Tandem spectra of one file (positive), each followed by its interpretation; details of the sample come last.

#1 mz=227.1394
INTENSE (over 50%) at m/z 86.060 [C4H8NO+],86.096 [C5H12N+].
MODERATE (15 to 50%) at m/z 68.049 [C4H6N+],114.055 [C5H8NO2+].
FAINT (up to 15%) at m/z 58.065 [C3H8N+],70.065 [C4H8N+],72.044 [C3H6NO+],114.091 [C6H12NO+],124.112 [C8H14N+],136.112 [C9H14N+ (loss of C2H5NO3)],153.139 [C9H17N2+ (loss of C2H2O3)],181.134 [C10H17N2O+ (loss of CH2O2)],199.145 [C10H19N2O2+ (loss of CO)],227.140 [C11H19N2O3+ (precursor)].
Which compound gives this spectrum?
Level 3: C11H18N2O3 | [M+H]+ | cyclo(L-Leu-L-4-Hyp) or isomer | CC(C)CC1NC(=O)C2CC(O)CN2C1=O. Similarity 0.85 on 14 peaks. tR 432 s.

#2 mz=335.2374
INTENSE (over 50%) at m/z 81.070 [C6H9+],95.085 [C7H11+],105.070 [C8H9+],119.086 [C9H11+],199.149 [C15H19+],209.133 [C16H17+],227.144 [C16H19O+],253.159 [C18H21O+ (loss of C6H10)],335.238 [C24H31O+ (precursor)].
MODERATE (15 to 50%) at m/z 67.054 [C5H7+],79.054 [C6H7+],91.054 [C7H7+],93.070 [C7H9+],189.164 [C14H21+].
Which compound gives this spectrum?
The ion is best explained as C24H31O+. tR 433 s.

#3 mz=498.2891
INTENSE (over 50%) at m/z 309.258 [C23H33+],311.265,355.263 [C24H35O2+].
MODERATE (15 to 50%) at m/z 145.101 [C11H13+],215.179 [C16H23+],310.261,319.241 [C24H31+],337.251 [C24H33O+],339.259,357.270,482.279.
FAINT (up to 15%) at m/z 126.021 [C2H8NO3S+],146.104,149.132 [C11H17+].
What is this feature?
C26H44NO6S+; most likely C26H43NO6S as [M+H]+. No structure assigned. (p = 0.92). tR 434 s.
Structure candidates for C26H43NO6S [M+H]+, most likely first: CC(CCC(=O)NCCS(=O)(=O)O)C1CCC2C3CCC4CC(O)CCC4(C)C3CC(=O)C12C (in silico) 16%; not listed 84%

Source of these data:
Organism: Burkholderia
Acquired on: Orbitrap ID-X
Study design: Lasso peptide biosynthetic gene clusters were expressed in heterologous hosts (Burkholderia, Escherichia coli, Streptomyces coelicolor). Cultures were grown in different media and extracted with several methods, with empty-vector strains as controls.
Medium: 2S4G
Extract: butanol
Method: Orbitrap ID-X LC-MS/MS
Study: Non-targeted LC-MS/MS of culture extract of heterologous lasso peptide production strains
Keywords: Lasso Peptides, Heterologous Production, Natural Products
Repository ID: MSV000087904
